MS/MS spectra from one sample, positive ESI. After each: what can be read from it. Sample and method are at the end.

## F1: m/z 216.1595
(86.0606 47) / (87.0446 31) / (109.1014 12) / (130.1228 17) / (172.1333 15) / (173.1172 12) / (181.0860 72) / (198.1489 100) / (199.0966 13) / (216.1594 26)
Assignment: Likely formula C11H21NO3 ([M+H]+, ion C11H22NO3+). (p = 0.93). Retention 2.2 min.
Peaks: 86.0606: C4H8NO+ loss of C7H14O2 | 87.0446: C4H7O2+ loss of C7H15NO | 109.1014: C8H13+ loss of C3H9NO3 | 130.1228: C7H16NO+ loss of C4H6O2 | 172.1333: C9H18NO2+ loss of C2H4O | 173.1172: C9H17O3+ loss of C2H5N | 198.1489: C11H20NO2+ loss of H2O | 216.1594: C11H22NO3+ precursor

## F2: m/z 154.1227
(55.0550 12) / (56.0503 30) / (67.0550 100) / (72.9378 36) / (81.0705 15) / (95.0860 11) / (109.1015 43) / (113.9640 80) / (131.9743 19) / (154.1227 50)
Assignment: Composition C9H16NO+; not identified further. (p = 0.99). Retention 2.6 min.
Peaks: 55.0550: C4H7+ loss of C5H9NO | 56.0503: C3H6N+ loss of C6H10O | 67.0550: C5H7+ loss of C4H9NO | 81.0705: C6H9+ loss of C3H7NO | 95.0860: C7H11+ loss of C2H5NO | 109.1015: C8H13+ loss of CH3NO | 154.1227: C9H16NO+ precursor

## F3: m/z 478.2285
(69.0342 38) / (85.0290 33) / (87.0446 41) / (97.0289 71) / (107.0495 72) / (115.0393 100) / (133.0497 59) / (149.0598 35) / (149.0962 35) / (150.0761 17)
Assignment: Composition C21H36NO11+; not identified further. (p = 1.00). Retention 2.6 min.
Peaks: 69.0342: C4H5O+ | 85.0290: C4H5O2+ | 87.0446: C4H7O2+ | 97.0289: C5H5O2+ | 107.0495: C7H7O+ | 115.0393: C5H7O3+ | 133.0497: C5H9O4+ | 149.0598: C9H9O2+ | 149.0962: C10H13O+ | 150.0761: C5H12NO4+

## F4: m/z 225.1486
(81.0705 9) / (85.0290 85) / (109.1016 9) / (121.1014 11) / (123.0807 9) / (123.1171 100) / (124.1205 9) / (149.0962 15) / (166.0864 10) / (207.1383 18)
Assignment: Composition C13H21O3+; not identified further. (p = 1.00). Retention 2.3 min.
Peaks: 81.0705: C6H9+ loss of C7H12O3 | 85.0290: C4H5O2+ loss of C9H16O | 109.1016: C8H13+ loss of C5H8O3 | 121.1014: C9H13+ loss of C4H8O3 | 123.0807: C8H11O+ loss of C5H10O2 | 123.1171: C9H15+ loss of C4H6O3 | 149.0962: C10H13O+ loss of C3H8O2 | 207.1383: C13H19O2+ loss of H2O

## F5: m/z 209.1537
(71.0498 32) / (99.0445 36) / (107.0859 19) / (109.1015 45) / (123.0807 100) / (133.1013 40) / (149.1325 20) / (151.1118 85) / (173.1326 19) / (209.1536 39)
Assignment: Composition C13H21O2+; not identified further. (p = 1.00). Retention 2.9 min.
Peaks: 71.0498: C4H7O+ loss of C9H14O | 99.0445: C5H7O2+ loss of C8H14 | 107.0859: C8H11+ loss of C5H10O2 | 109.1015: C8H13+ loss of C5H8O2 | 123.0807: C8H11O+ loss of C5H10O | 133.1013: C10H13+ loss of C3H8O2 | 149.1325: C11H17+ loss of C2H4O2 | 151.1118: C10H15O+ loss of C3H6O | 173.1326: C13H17+ loss of 2 H2O | 209.1536: C13H21O2+ precursor

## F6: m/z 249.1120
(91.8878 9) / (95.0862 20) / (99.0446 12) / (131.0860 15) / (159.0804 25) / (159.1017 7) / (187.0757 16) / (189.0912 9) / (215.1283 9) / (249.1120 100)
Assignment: Composition C14H17O4+; not identified further. (p = 0.98). Retention 2.7 min.
Peaks: 95.0862: C7H11+ loss of C7H6O4 | 99.0446: C5H7O2+ loss of C9H10O2 | 131.0860: C10H11+ loss of C4H6O4 | 159.0804: C11H11O+ loss of C3H6O3 | 187.0757: C12H11O2+ loss of C2H6O2 | 189.0912: C12H13O2+ loss of C2H4O2 | 249.1120: C14H17O4+ precursor

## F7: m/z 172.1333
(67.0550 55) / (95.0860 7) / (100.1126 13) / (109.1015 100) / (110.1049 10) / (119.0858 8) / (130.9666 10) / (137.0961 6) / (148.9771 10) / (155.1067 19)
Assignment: Likely formula C9H14O2 ([M+NH4]+, ion C9H18NO2+). (p = 0.90). Retention 2.3 min.
Peaks: 67.0550: C5H7+ loss of C4H11NO2 | 95.0860: C7H11+ loss of C2H7NO2 | 109.1015: C8H13+ loss of CH5NO2 | 119.0858: C9H11+ loss of 2 H2O + NH3 | 137.0961: C9H13O+ loss of H2O + NH3 | 155.1067: C9H15O2+ loss of NH3

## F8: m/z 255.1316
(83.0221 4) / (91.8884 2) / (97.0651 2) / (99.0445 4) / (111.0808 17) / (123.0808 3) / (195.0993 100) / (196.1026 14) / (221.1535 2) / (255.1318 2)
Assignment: Unknown. Retention 2.6 min.

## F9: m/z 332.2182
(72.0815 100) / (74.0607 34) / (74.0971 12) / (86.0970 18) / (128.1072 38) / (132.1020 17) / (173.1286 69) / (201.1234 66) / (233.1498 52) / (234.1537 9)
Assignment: Composition C15H30N3O5+; not identified further. Likely class: Polypeptides. (p = 1.00). Retention 2.4 min.
Peaks: 72.0815: C4H10N+ | 74.0607: C3H8NO+ | 74.0971: C4H12N+ | 86.0970: C5H12N+ | 128.1072: C7H14NO+ | 132.1020: C6H14NO2+ | 173.1286: C8H17N2O2+ loss of C7H13NO3 | 201.1234: C9H17N2O3+ loss of C6H13NO2 | 233.1498: C10H21N2O4+ loss of C5H9NO

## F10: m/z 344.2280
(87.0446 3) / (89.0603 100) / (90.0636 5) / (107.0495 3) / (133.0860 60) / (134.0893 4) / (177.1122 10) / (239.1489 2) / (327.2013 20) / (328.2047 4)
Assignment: C14H30O8, seen as [M+NH4]+; assigned to heptaethylene glycol, OCCOCCOCCOCCOCCOCCOCCO. (p = 0.96). Retention 2.2 min.
Peaks: 89.0603: C4H9O2+ (*CCOCCO) | 133.0860: C6H13O3+ (*CCOCCOCCO) | 177.1122: C8H17O4+ (*CCOCCOCCOCCO)
Ranked candidates for C14H30O8 [M+NH4]+: heptaethylene glycol, OCCOCCOCCOCCOCCOCCOCCO 96% | not listed 4%

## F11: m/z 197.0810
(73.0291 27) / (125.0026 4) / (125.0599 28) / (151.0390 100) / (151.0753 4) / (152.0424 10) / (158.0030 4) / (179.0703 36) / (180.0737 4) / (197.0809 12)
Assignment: Likely formula C10H12O4 ([M+H]+, ion C10H13O4+). (p = 1.00). Retention 2.2 min.
Peaks: 73.0291: C3H5O2+ loss of C7H8O2 | 125.0599: C7H9O2+ loss of C3H4O2 | 151.0390: C8H7O3+ loss of C2H6O | 179.0703: C10H11O3+ loss of H2O | 197.0809: C10H13O4+ precursor
Ranked candidates for C10H12O4 [M+H]+: beta-Hydroxypropiovanillone, COc1cc(C(=O)CCO)ccc1O 12% | not listed 88%

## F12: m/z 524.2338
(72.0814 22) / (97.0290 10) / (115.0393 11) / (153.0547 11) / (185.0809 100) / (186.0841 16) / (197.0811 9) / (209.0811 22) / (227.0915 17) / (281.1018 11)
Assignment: Composition C22H38NO13+; not identified further. (p = 0.98). Retention 2.2 min.
Peaks: 97.0290: C5H5O2+ | 115.0393: C5H7O3+ | 153.0547: C8H9O3+ | 185.0809: C9H13O4+ | 197.0811: C10H13O4+ | 209.0811: C11H13O4+ | 227.0915: C11H15O5+ | 281.1018: C14H17O6+

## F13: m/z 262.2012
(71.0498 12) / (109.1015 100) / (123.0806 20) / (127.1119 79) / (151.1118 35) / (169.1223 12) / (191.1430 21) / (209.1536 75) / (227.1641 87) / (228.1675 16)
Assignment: Likely formula C13H24O4 ([M+NH4]+, ion C13H28NO4+). (p = 0.99). Retention 2.8 min.
Peaks: 71.0498: C4H7O+ loss of C9H21NO3 | 109.1015: C8H13+ loss of C5H15NO4 | 123.0806: C8H11O+ loss of C5H17NO3 | 127.1119: C8H15O+ loss of C5H13NO3 | 151.1118: C10H15O+ loss of C3H13NO3 | 169.1223: C10H17O2+ loss of C3H11NO2 | 191.1430: C13H19O+ loss of H9NO3 | 209.1536: C13H21O2+ loss of 2 H2O + NH3 | 227.1641: C13H23O3+ loss of H2O + NH3
Ranked candidates for C13H24O4 [M+NH4]+: CC(=O)CCC(O)C1(C)CCC(C(C)(C)O)O1 11% | not listed 89%

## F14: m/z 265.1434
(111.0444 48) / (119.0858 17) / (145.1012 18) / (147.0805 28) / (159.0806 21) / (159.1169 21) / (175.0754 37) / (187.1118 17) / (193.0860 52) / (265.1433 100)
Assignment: Composition C15H21O4+; not identified further. (p = 1.00). Retention 2.5 min.
Peaks: 111.0444: C6H7O2+ loss of C9H14O2 | 119.0858: C9H11+ loss of C6H10O4 | 145.1012: C11H13+ loss of C4H8O4 | 147.0805: C10H11O+ loss of C5H10O3 | 159.0806: C11H11O+ loss of C4H10O3 | 159.1169: C12H15+ loss of C3H6O4 | 175.0754: C11H11O2+ loss of C4H10O2 | 187.1118: C13H15O+ loss of C2H6O3 | 193.0860: C11H13O3+ loss of C4H8O | 265.1433: C15H21O4+ precursor

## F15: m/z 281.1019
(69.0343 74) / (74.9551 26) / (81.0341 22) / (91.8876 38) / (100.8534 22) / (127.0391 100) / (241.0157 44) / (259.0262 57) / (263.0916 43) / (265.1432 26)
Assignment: Composition C14H17O6+; not identified further. May be an in-source fragment. (p = 0.94). Retention 2.2 min.
Peaks: 69.0343: C4H5O+ | 81.0341: C5H5O+ | 127.0391: C6H7O3+ loss of C8H10O3 | 263.0916: C14H15O5+ loss of H2O

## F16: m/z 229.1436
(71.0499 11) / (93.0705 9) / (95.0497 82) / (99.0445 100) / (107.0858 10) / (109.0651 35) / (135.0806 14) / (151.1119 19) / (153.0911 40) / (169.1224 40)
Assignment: Likely formula C12H20O4 ([M+H]+, ion C12H21O4+). (p = 0.94). Retention 2.3 min.
Peaks: 71.0499: C4H7O+ loss of C8H14O3 | 93.0705: C7H9+ loss of C5H12O4 | 95.0497: C6H7O+ loss of C6H14O3 | 99.0445: C5H7O2+ loss of C7H14O2 | 107.0858: C8H11+ loss of C4H10O4 | 109.0651: C7H9O+ loss of C5H12O3 | 135.0806: C9H11O+ loss of C3H10O3 | 151.1119: C10H15O+ loss of C2H6O3 | 153.0911: C9H13O2+ loss of C3H8O2 | 169.1224: C10H17O2+ loss of C2H4O2

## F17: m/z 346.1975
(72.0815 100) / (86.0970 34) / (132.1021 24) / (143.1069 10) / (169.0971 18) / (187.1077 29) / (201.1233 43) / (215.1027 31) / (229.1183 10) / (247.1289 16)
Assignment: Likely formula C15H27N3O6 ([M+H]+, ion C15H28N3O6+). (p = 0.97). Retention 2.3 min.
Peaks: 72.0815: C4H10N+ | 86.0970: C5H12N+ | 132.1021: C6H14NO2+ | 143.1069: C8H15O2+ | 169.0971: C8H13N2O2+ loss of C7H15NO4 | 187.1077: C8H15N2O3+ loss of C7H13NO3 | 201.1233: C9H17N2O3+ loss of C6H11NO3 | 215.1027: C9H15N2O4+ loss of C6H13NO2 | 229.1183: C10H17N2O4+ loss of C5H11NO2 | 247.1289: C10H19N2O5+ loss of C5H9NO
Ranked candidates for C15H27N3O6 [M+H]+: Val-Asp-Ile, CCC(C)C(NC(=O)C(CC(=O)O)NC(=O)C(N)C(C)C)C(=O)O 9% | Val-Asp-Leu, CC(C)CC(NC(=O)C(CC(=O)O)NC(=O)C(N)C(C)C)C(=O)O 7% | not listed 84%

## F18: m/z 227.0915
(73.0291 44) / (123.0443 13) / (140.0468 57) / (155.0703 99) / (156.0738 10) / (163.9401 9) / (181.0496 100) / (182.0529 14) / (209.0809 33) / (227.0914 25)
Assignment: Likely formula C11H14O5 ([M+H]+, ion C11H15O5+). Likely class: Organooxygen compounds. (p = 0.99). Retention 2.4 min.
Peaks: 73.0291: C3H5O2+ loss of C8H10O3 | 123.0443: C7H7O2+ loss of C4H8O3 | 140.0468: C7H8O3+• | 155.0703: C8H11O3+ loss of C3H4O2 | 181.0496: C9H9O4+ loss of C2H6O | 209.0809: C11H13O4+ loss of H2O | 227.0914: C11H15O5+ precursor
Ranked candidates for C11H14O5 [M+H]+: COc1cc(C(=O)CCO)cc(OC)c1O 44% | COc1cc(C(=O)CCO)cc(CO)c1O 3% | not listed 53%

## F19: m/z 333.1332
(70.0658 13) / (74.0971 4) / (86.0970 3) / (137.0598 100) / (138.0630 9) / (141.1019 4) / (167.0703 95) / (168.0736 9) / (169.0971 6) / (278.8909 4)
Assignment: Unknown. Retention 2.2 min.

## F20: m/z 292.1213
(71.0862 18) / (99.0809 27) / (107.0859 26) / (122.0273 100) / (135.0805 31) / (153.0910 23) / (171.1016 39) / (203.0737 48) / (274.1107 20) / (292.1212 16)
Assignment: Likely formula C12H21NO5S ([M+H]+, ion C12H22NO5S+). (p = 0.99). Retention 2.8 min.
Peaks: 71.0862: C5H11+ | 99.0809: C6H11O+ loss of C6H11NO4S | 107.0859: C8H11+ loss of C4H11NO5S | 122.0273: C3H8NO2S+ loss of C9H14O3 | 135.0805: C9H11O+ loss of C3H11NO4S | 153.0910: C9H13O2+ loss of C3H9NO3S | 171.1016: C9H15O3+ loss of C3H7NO2S | 203.0737: C9H15O3S+ loss of C3H7NO2 | 274.1107: C12H20NO4S+ loss of H2O | 292.1212: C12H22NO5S+ precursor

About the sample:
Sample origin: Homo sapiens
Instrument: Q Exactive
Study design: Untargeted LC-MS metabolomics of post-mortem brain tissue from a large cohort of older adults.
Material: brain tissue
Data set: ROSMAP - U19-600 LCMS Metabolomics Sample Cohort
Keywords: brain
